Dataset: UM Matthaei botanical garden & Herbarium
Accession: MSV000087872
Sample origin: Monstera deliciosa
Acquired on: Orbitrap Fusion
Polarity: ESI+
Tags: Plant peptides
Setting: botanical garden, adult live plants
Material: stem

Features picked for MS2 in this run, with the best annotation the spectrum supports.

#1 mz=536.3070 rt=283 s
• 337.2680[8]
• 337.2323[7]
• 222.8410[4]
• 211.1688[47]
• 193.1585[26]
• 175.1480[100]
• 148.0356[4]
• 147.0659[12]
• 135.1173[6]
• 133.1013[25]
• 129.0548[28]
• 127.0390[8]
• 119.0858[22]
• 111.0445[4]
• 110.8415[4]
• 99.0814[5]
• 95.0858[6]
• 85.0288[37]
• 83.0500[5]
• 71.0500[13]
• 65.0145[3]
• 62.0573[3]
Ion C25H46NO11+, likely [M+NH4]+ of C25H42O11; structure open.
Peaks: 211.1688 = C13H23O2+; 193.1585 = C13H21O+; 175.1480 = C13H19+; 147.0659 = C6H11O4+; 135.1173 = C10H15+; 133.1013 = C10H13+; 129.0548 = C6H9O3+; 127.0390 = C6H7O3+; 119.0858 = C9H11+; 111.0445 = C6H7O2+; 99.0814 = C6H11O+; 95.0858 = C7H11+; 85.0288 = C4H5O2+; 83.0500 = C5H7O+; 71.0500 = C4H7O+

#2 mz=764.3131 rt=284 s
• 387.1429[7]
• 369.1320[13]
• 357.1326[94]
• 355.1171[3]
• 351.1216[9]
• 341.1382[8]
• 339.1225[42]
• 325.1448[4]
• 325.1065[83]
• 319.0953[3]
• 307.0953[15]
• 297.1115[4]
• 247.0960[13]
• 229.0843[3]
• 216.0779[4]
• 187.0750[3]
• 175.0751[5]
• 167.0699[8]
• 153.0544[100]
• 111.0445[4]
Ion C37H50NO16+, likely [M+NH4]+ of C37H46O16; structure open.
Peaks: 387.1429 = C21H23O7+; 369.1320 = C21H21O6+; 357.1326 = C20H21O6+; 351.1216 = C21H19O5+; 341.1382 = C20H21O5+; 339.1225 = C20H19O5+; 325.1448 = C20H21O4+; 325.1065 = C19H17O5+; 307.0953 = C19H15O4+; 297.1115 = C18H17O4+; 247.0960 = C14H15O4+; 175.0751 = C11H11O2+; 167.0699 = C9H11O3+; 153.0544 = C8H9O3+
Possible structures for C37H46O16 [M+NH4]+ (probability): COc1cc(C(O)C(CO)Oc2c(OC)cc(C3Oc4c(OC)cc(C=CCO)cc4C3COC3OC(CO)C(O)C(O)C3O)cc2OC)ccc1O 0.13; COc1cc(C(O)C(CO)Oc2c(OC)cc(C3Oc4c(OC)cc(C=CCO)cc4C3CO)cc2OC)ccc1OC1OC(CO)C(O)C(O)C1O (in silico) 0.03; not listed 0.84

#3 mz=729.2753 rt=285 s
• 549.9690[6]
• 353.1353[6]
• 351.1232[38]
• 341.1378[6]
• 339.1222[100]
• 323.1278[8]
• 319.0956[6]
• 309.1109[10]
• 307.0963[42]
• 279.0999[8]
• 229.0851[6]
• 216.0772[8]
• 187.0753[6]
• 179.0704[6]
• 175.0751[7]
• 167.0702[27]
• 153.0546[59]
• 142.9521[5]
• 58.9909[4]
Ion formula C37H45O15+; adduct and structure open.
Peaks: 351.1232 = C21H19O5+; 341.1378 = C20H21O5+; 339.1222 = C20H19O5+; 323.1278 = C20H19O4+; 319.0956 = C20H15O4+; 309.1109 = C19H17O4+; 307.0963 = C19H15O4+; 229.0851 = C14H13O3+; 187.0753 = C12H11O2+; 179.0704 = C10H11O3+; 175.0751 = C11H11O2+; 167.0702 = C9H11O3+; 153.0546 = C8H9O3+

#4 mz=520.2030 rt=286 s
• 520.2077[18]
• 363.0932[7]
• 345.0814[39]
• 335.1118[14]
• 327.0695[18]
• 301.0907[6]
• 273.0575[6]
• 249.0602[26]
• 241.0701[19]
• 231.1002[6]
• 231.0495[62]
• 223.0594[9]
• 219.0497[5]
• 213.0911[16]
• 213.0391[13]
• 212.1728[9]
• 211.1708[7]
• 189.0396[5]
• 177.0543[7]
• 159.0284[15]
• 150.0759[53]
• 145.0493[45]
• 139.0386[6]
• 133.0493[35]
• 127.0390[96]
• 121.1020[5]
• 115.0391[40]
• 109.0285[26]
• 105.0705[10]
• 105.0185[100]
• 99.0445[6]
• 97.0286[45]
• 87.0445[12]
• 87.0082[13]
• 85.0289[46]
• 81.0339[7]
Ion formula C22H34NO13+; adduct and structure open.
Peaks: 520.2077 = C22H34NO13+ precursor; 363.0932 = C14H19O11+ (loss of C8H15NO2); 345.0814 = C14H17O10+ (loss of C8H17NO3); 301.0907 = C13H17O8+; 249.0602 = C9H13O8+; 241.0701 = C11H13O6+; 231.0495 = C9H11O7+; 223.0594 = C11H11O5+; 219.0497 = C8H11O7+; 213.0911 = C14H13O2+; 213.0391 = C9H9O6+; 189.0396 = C7H9O6+; 177.0543 = C10H9O3+; 159.0284 = C6H7O5+; 150.0759 = C5H12NO4+; 145.0493 = C6H9O4+; 139.0386 = C7H7O3+; 133.0493 = C5H9O4+; 127.0390 = C6H7O3+; 121.1020 = C9H13+; 115.0391 = C5H7O3+; 109.0285 = C6H5O2+; 105.0705 = C8H9+; 105.0185 = C3H5O4+; 99.0445 = C5H7O2+; 97.0286 = C5H5O2+; 87.0445 = C4H7O2+; 87.0082 = C3H3O3+; 85.0289 = C4H5O2+; 81.0339 = C5H5O+

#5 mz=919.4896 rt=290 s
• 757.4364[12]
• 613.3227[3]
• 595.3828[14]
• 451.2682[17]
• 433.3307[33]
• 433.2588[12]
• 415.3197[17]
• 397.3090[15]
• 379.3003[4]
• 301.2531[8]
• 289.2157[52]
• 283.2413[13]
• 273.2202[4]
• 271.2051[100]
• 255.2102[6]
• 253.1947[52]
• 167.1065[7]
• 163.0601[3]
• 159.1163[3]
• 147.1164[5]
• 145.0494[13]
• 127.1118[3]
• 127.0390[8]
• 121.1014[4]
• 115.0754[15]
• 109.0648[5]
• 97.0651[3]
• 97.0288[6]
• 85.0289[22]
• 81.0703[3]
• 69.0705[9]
Ion formula C45H75O19+; adduct and structure open.
Peaks: 757.4364 = C39H65O14+ (loss of C6H10O5); 595.3828 = C33H55O9+; 451.2682 = C25H39O7+; 433.3307 = C27H45O4+; 433.2588 = C25H37O6+; 415.3197 = C27H43O3+; 397.3090 = C27H41O2+; 379.3003 = C27H39O+; 301.2531 = C21H33O+; 289.2157 = C19H29O2+; 283.2413 = C21H31+; 271.2051 = C19H27O+; 255.2102 = C19H27+; 253.1947 = C19H25+; 167.1065 = C10H15O2+; 147.1164 = C11H15+; 145.0494 = C6H9O4+; 127.0390 = C6H7O3+; 115.0754 = C6H11O2+; 109.0648 = C7H9O+; 97.0288 = C5H5O2+; 85.0289 = C4H5O2+; 69.0705 = C5H9+
Possible structures for C45H74O19 [M+H]+ (probability): CC(CCC1(O)OC2CC3C4CC=C5CC(OC6OC(CO)C(OC7OC(CO)C(O)C(O)C7O)C(O)C6O)CCC5(C)C4CCC3(C)C2C1C)COC1OC(CO)C(O)C(O)C1O 0.04; Melongoside O, CC(CCC1(O)OC2CC3C4CC=C5CC(OC6OC(CO)C(O)C(OC7OC(CO)C(O)C(O)C7O)C6O)CCC5(C)C4CCC3(C)C2C1C)COC1OC(CO)C(O)C(O)C1O 0.04; CC(CCC1(O)OC2CC3C4CC=C5CC(OC6OC(CO)C(O)C(O)C6OC6OC(CO)C(O)C(O)C6O)CCC5(C)C4CCC3(C)C2C1C)COC1OC(CO)C(O)C(O)C1O 0.03; not listed 0.89

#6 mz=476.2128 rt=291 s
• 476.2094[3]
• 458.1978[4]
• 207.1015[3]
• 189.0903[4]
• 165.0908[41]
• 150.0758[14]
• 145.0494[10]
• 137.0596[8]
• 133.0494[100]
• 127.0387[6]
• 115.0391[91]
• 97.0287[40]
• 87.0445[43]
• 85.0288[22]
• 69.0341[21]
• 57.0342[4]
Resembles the [M+NH4]+ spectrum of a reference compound (CC(C)=CCc1cc(OC2OC(COC3OCC(O)(CO)C3O)C(O)C(O)C2O)ccc1O, m/z 490.2283); the precursor differs by -CH2. That gives C21H30O11 ([M+NH4]+). Reads as one CH2 fewer (demethylated form or lower homolog). The scaffold is a hypothesis.
Peaks: 476.2094 = C21H34NO11+ precursor; 207.1015 = C12H15O3+; 189.0903 = C12H13O2+; 165.0908 = C10H13O2+; 150.0758 = C5H12NO4+; 145.0494 = C6H9O4+; 133.0494 = C5H9O4+; 127.0387 = C6H7O3+; 115.0391 = C5H7O3+; 97.0287 = C5H5O2+; 87.0445 = C4H7O2+; 85.0288 = C4H5O2+; 69.0341 = C4H5O+; 57.0342 = C3H5O+

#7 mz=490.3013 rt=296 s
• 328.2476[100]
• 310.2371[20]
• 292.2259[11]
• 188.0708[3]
Ion formula C24H44NO9+; adduct and structure open.
Peaks: 328.2476 = C18H34NO4+ (loss of C6H10O5); 310.2371 = C18H32NO3+ (loss of C6H12O6); 292.2259 = C18H30NO2+ (loss of C6H14O7)

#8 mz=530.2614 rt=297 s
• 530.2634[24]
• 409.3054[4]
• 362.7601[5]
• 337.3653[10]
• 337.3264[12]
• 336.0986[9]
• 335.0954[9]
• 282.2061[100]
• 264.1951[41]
Not annotated.
